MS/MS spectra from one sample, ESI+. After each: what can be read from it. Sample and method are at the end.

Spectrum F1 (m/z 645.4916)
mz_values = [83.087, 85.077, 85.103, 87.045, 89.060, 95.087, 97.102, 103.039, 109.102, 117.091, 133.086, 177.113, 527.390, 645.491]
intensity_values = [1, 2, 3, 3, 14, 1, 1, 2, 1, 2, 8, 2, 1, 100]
ion = ["", "", "", "C4H7O2+", "", "", "C7H13+", "C4H7O3+", "C8H13+", "C6H13O2+", "", "", "C28H56NaO7+ loss of C6H14O2", "C34H70NaO9+ (precursor)"]
ID: C34H70NaO9+; most likely C34H70O9 as [M+Na]+. No structure assigned. Likely class: Organooxygen compounds. This ion alone may not settle the call. Observed at 366 s.

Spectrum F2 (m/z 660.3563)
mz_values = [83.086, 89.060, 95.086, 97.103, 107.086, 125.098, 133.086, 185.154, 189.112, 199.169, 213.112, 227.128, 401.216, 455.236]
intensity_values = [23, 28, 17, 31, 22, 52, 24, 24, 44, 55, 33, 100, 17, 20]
ion = ["C6H11+", "C4H9O2+", "C7H11+", "", "C8H11+", "", "C6H13O3+", "C11H21O2+", "C9H17O4+", "C12H23O2+", "C11H17O4+", "C12H19O4+", "", ""]
ID: Composition C30H55NNaO13+; not identified further. This ion alone may not settle the call. Observed at 294 s.

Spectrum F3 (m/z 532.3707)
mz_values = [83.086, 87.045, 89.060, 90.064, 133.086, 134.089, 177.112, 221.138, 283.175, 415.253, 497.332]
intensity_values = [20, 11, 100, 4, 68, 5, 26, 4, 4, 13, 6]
ion = ["C6H11+", "C4H7O2+", "C4H9O2+", "", "C6H13O3+", "", "C8H17O4+", "C10H21O5+", "C12H27O7+", "C18H39O10+ loss of C6H15NO", "C24H49O10+ loss of H2O + NH3"]
ID: Best ion formula, uncertain: C24H54NO11+. Likely class: Organooxygen compounds. Observed at 183 s.

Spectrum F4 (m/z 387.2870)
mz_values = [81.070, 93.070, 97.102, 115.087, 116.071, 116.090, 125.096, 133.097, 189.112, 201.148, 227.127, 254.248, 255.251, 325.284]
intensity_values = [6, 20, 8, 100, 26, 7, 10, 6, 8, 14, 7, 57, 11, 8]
ion = ["C6H9+", "C7H9+", "C7H13+", "C5H11N2O+", "C5H10NO2+", "", "", "C5H13N2O2+", "C9H17O4+ loss of C11H22N2O", "C11H21O3+ loss of C9H18N2O2", "C12H19O4+ loss of C8H20N2O", "C16H32NO+ loss of C4H7NO4", "", "C19H37N2O2+ loss of CH2O3"]
ID: C20H39N2O5+; most likely C20H38N2O5 as [M+H]+. No structure assigned. Observed at 301 s.
Possible structures for C20H38N2O5 [M+H]+ (probability): 0.10 NCCCC(NC(=O)CCCCCCCCCCCCCC(=O)O)C(=O)O (in silico) | 0.06 2-(16-aminohexadecanoylamino)butanedioic acid, NCCCCCCCCCCCCCCCC(=O)NC(CC(=O)O)C(=O)O | 0.84 not listed

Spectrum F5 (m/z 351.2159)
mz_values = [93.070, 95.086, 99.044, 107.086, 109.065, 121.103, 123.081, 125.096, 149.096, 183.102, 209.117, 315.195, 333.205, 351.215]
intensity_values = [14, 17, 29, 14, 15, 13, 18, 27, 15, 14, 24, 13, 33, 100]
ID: No annotation. Observed at 225 s.

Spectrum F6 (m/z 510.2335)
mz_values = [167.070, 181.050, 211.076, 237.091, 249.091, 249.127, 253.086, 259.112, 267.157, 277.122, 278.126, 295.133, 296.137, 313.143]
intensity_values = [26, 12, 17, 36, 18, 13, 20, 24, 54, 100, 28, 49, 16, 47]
ion = ["C9H11O3+", "C9H9O4+", "C14H11O2+", "C16H13O2+", "C17H13O2+", "C18H17O+", "C16H13O3+", "C19H15O+", "", "C19H17O2+", "", "", "", "C19H21O4+ loss of C6H15NO6"]
ID: C25H36NO10+; most likely C25H32O10 as [M+NH4]+. No structure assigned. Observed at 135 s.

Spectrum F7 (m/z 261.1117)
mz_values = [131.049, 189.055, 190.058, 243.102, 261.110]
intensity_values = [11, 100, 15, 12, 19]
ion = ["C9H7O+ loss of C6H10O3", "C11H9O3+ loss of C4H8O", "", "C15H15O3+ loss of H2O", "C15H17O4+ (precursor)"]
ID: Composition C15H17O4+; not identified further. Likely class: Coumarins and derivatives. Observed at 239 s.
Possible structures (probability): 0.30 Meranzin, COc1ccc2ccc(=O)oc2c1CC(O)C(C)(C)O as [M+H-H2O]+ | 0.16 Isomeranzin, COc1ccc2ccc(=O)oc2c1CC(=O)C(C)C as [M+H]+ | 0.14 Meranzin, COc1ccc2ccc(=O)oc2c1CC1OC1(C)C as [M+H]+ | 0.40 not listed

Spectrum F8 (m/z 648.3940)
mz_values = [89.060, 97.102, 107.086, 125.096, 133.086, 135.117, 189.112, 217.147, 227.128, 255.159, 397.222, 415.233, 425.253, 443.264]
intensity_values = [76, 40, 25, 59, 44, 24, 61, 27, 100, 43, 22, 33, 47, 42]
ion = ["C4H9O2+", "C7H13+", "C8H11+", "", "C6H13O3+", "C10H15+", "C9H17O4+", "C14H19NO+•", "C12H19O4+", "C14H23O4+", "C21H33O7+", "C21H35O8+", "C23H37O7+", "C23H39O8+"]
ID: Composition C32H58NO12+; not identified further. Likely class: Glycerolipids. Observed at 305 s.

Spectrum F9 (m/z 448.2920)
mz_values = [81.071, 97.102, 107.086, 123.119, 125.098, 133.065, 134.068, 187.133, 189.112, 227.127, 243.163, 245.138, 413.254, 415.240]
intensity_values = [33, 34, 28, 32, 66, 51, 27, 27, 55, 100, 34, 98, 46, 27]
ion = ["C6H9+", "C7H13+", "C8H11+", "", "", "C9H9O+", "", "C10H19O3+", "C9H17O4+", "C12H19O4+", "C16H21NO+•", "C12H21O5+", "C22H37O7+ loss of H2O + NH3", ""]
ID: Composition C22H42NO8+; not identified further. Observed at 265 s.

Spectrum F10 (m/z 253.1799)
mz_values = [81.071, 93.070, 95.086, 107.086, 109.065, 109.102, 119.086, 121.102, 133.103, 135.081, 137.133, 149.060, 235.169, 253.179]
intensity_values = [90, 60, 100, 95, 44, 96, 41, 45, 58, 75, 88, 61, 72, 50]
ion = ["C6H9+ loss of C9H16O3", "C7H9+ loss of C8H16O3", "C7H11+ loss of C8H14O3", "C8H11+ loss of C7H14O3", "C7H9O+ loss of C8H16O2", "C8H13+ loss of C7H12O3", "C9H11+ loss of C6H14O3", "C9H13+ loss of C6H12O3", "", "", "C10H17+ loss of C5H8O3", "", "C15H23O2+ loss of H2O", "C15H25O3+ (precursor)"]
ID: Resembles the [M+H]+ spectrum of b-Caryophyllene oxide (C=C1CCC2OC2(C)CCC2C1CC2(C)C, m/z 221.1900); the precursor differs by +O2. That gives C15H24O3 ([M+H]+). The scaffold is a hypothesis. Observed at 239 s.

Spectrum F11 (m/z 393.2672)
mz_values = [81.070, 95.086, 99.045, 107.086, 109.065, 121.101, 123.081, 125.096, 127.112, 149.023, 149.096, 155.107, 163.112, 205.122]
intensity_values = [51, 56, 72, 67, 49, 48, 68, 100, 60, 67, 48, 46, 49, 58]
ion = ["C6H9+", "C7H11+", "C5H7O2+", "C8H11+", "C7H9O+", "C9H13+", "", "", "C8H15O+", "", "C10H13O+", "C9H15O2+", "C11H15O+", "C13H17O2+ loss of C7H24O3S"]
ID: Formula only (level 4): ion C20H41O5S+; adduct uncertain. Observed at 267 s.

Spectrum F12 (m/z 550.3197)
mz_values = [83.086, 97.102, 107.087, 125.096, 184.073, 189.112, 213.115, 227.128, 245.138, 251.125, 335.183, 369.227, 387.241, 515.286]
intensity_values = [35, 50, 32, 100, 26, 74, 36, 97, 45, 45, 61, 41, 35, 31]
ion = ["C6H11+", "C7H13+", "", "", "", "C9H17O4+", "C14H15NO+•", "C12H19O4+", "C12H21O5+", "", "", "", "", ""]
ID: Composition C24H49NNaO11+; not identified further. This ion alone may not settle the call. Observed at 258 s.

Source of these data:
Listed for the study as a whole: Homo sapiens, environmental samples
MS platform: Orbitrap (Q-Exactive)
Study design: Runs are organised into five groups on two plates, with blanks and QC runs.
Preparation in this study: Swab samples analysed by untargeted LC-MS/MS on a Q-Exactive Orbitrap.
Material: swab
Accession: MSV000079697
